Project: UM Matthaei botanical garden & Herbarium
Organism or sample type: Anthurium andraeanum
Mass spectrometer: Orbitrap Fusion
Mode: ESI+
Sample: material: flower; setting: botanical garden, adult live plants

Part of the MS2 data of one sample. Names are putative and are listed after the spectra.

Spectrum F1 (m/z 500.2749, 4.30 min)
INTENSE [50-100%]: 177.0544 [C10H9O3+], 324.2276 [C17H30N3O3+ (loss of C10H8O3)], 500.2748 [precursor]
MODERATE [10-50%]: 72.0814 [C4H10N+], 234.1120 [C13H16NO3+], 236.1277 [C13H18NO3+], 304.2014 [C17H26N3O2+ (loss of C10H12O4)], 307.2017 [C17H27N2O3+ (loss of C10H11NO3)], 483.2480 [C27H35N2O6+ (loss of NH3)]
FAINT [0-10%]: 145.0281 [C9H5O2+], 155.1173 [C8H15N2O+], 233.1280 [C13H17N2O2+], 250.1432 [C14H20NO3+], 253.1542 [C13H21N2O3+], 322.2115 [C17H28N3O3+ (loss of C10H10O3)], 350.2057, 379.4101, 429.1972
Spectrum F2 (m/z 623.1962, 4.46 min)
INTENSE [50-100%]: 327.0857 [C18H15O6+], 357.0961 [C19H17O7+], 381.0960 [C21H17O7+]
MODERATE [10-50%]: 85.0290 [C4H5O2+], 411.1068 [C22H19O8+], 423.1061, 441.1177 [C23H21O9+ (loss of C6H14O6)], 459.1281 [C23H23O10+ (loss of C6H12O5)]
FAINT [0-10%]: 71.0497 [C4H7O+], 129.0545 [C6H9O3+], 325.9955, 337.9210, 337.9580, 367.1178 [C21H19O6+], 393.0933, 405.0974, 477.1394, 483.9123
Spectrum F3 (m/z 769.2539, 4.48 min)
INTENSE [50-100%]: 341.1014 [C19H17O6+], 365.1014 [C21H17O6+]
MODERATE [10-50%]: 311.0909 [C18H15O5+], 395.1117 [C22H19O7+], 407.1119 [C23H19O7+], 425.1222 [C23H21O8+], 443.1328 [C23H23O9+]
FAINT [0-10%]: 71.0498 [C4H7O+], 85.0288 [C4H5O2+], 299.0910, 377.1021, 379.1143, 389.1017 [C23H17O6+], 461.1473
Spectrum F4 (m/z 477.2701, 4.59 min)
INTENSE [50-100%]: 86.0968 [C5H12N+], 206.0808 [C11H12NO3+], 223.1073 [C11H15N2O3+], 319.1649 [C17H23N2O4+ (loss of C7H14N2O2)], 336.1909 [C17H26N3O4+ (loss of C7H11NO2)], 449.2754 [C23H37N4O5+ (loss of CO)]
MODERATE [10-50%]: 199.1800 [C11H23N2O+], 227.1753 [C12H23N2O2+], 347.1598 [C18H23N2O5+ (loss of C6H14N2O)], 364.1875 [C18H26N3O5+ (loss of C6H11NO)], 431.2641 [C23H35N4O4+ (loss of CH2O2)], 432.2501 [C23H34N3O5+ (loss of CH3NO)], 477.2688 [precursor]
FAINT [0-10%]: 160.0751 [C10H10NO+], 177.1020 [C10H13N2O+], 290.1860 [C16H24N3O2+ (loss of C8H13NO4)], 319.1995, 460.2446 [C24H34N3O6+ (loss of NH3)]
Spectrum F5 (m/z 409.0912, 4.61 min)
INTENSE [50-100%]: 257.0439 [C14H9O5+ (loss of C8H8O3)], 409.0910 [precursor]
MODERATE [10-50%]: 245.0440 [C13H9O5+ (loss of C9H8O3)], 287.0551 [C15H11O6+ (loss of C7H6O2)]
FAINT [0-10%]: 123.0440, 337.9192, 337.9572, 363.0847, 391.0808 [C22H15O7+ (loss of H2O)]
Spectrum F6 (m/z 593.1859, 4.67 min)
INTENSE [50-100%]: 393.0952, 419.1119, 437.1227, 539.1534 [C28H27O11+ (loss of 3 H2O)]
MODERATE [10-50%]: 321.0760 [C19H13O5+], 339.0849 [C19H15O6+], 351.0864 [C20H15O6+], 363.0860, 369.0959 [C20H17O7+], 401.1003, 455.1326 [C24H23O9+ (loss of C4H10O5)], 461.1214 [C26H21O8+ (loss of C2H12O6)], 471.1273, 495.1281 [C26H23O10+ (loss of C2H10O4)], 503.1326 [C28H23O9+ (loss of H10O5)], 513.1414, 521.1436 [C28H25O10+ (loss of H8O4)], 557.1650 [C28H29O12+ (loss of 2 H2O)]
Spectrum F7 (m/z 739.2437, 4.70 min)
INTENSE [50-100%]: 341.1014 [C19H17O6+]
MODERATE [10-50%]: 311.0911 [C18H15O5+], 365.1017 [C21H17O6+], 395.1126 [C22H19O7+], 407.1118 [C23H19O7+], 425.1223 [C23H21O8+], 443.1331 [C23H23O9+]
FAINT [0-10%]: 71.0498 [C4H7O+], 85.0289 [C4H5O2+], 149.9237, 178.1027, 201.8913, 351.1206, 377.1021 [C22H17O6+], 389.0980, 461.1456 [C23H25O10+], 608.7455, 725.1990
Spectrum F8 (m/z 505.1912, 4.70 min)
INTENSE [50-100%]: 211.0962 [C11H15O4+]
MODERATE [10-50%]: 73.0290 [C3H5O2+], 235.0969 [C13H15O4+], 253.1057, 277.1066 [C15H17O5+], 289.1071, 337.1284 [C17H21O7+ (loss of C5H12O6)]
FAINT [0-10%]: 85.0289 [C4H5O2+], 85.0652 [C5H9O+], 97.0285 [C5H5O2+], 115.0391 [C5H7O3+], 193.0863 [C11H13O3+], 211.0759 [C14H11O2+], 223.0959 [C12H15O4+], 301.1075, 319.1183, 337.9763, 355.1385 [C17H23O8+ (loss of C5H10O5)]

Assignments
F1 (500.2749): Likely formula C27H37N3O6 ([M+H]+, ion C27H38N3O6+). Estimated probability 0.94.
Candidates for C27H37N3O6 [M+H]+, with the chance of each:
COc1cc(C=CC(=O)NCCCNCCCCNC(=O)CCc2ccc(O)c(OC)c2)ccc1O (in silico) 0.13
COc1cc(C=CC(=O)NCCCN(CCCCN)C(=O)CCc2ccc(O)c(OC)c2)ccc1O (in silico) 0.05
none of these 0.82
F2 (623.1962): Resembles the [M+H]+ spectrum of embinin (COc1ccc(-c2cc(=O)c3c(O)c(C4OC(CO)C(O)C(O)C4OC4OC(C)C(O)C(O)C4O)c(OC)cc3o2)cc1, m/z 607.2021); the precursor differs by +O. 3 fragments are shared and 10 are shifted. So [M+H]+ of C29H34O15. Probably an extra oxygen (hydroxylated or oxidized form); the site is not known.
F3 (769.2539): Likely formula C35H44O19 ([M+H]+, ion C35H45O19+). Likely class: Flavonoids. Estimated probability 0.99.
Candidates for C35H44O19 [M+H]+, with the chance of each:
COc1ccc(-c2cc(=O)c3c(O)c(C4OC(CO)C(O)C(O)C4OC4OC(CO)C(O)C(O)C4OC4OC(C)C(O)C(O)C4O)c(OC)cc3o2)cc1 (in silico) 0.06
COc1ccc(-c2cc(=O)c3c(O)c(C4OC(CO)C(O)C(OC5OC(CO)C(O)C(O)C5O)C4OC4OC(C)C(O)C(O)C4O)c(OC)cc3o2)cc1 (in silico) 0.06
none of these 0.88
F4 (477.2701): Likely formula C24H36N4O6 ([M+H]+, ion C24H37N4O6+). Likely class: Carboxylic acids and derivatives. Estimated probability 1.00.
F5 (409.0912): Ion formula C22H17O8+; adduct and structure open. Likely class: Flavonoids. Possibly formed in the source.
F6 (593.1859): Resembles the [M+H]+ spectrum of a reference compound (COc1ccc(-c2cc(=O)c3c(O)c(C4OCC(O)C(O)C4O)c(O)c(C4OC(CO)C(O)C(O)C4O)c3o2)cc1, m/z 579.1708); the precursor differs by +CH2. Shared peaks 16, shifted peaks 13. Formula C28H32O14, [M+H]+. Most simply one more CH2 (methylated form or homolog), position undetermined. The formula is firmer than the structure.
F7 (739.2437): Likely formula C34H42O18 ([M+H]+, ion C34H43O18+).
F8 (505.1912): Likely formula C22H32O13 ([M+H]+, ion C22H33O13+).
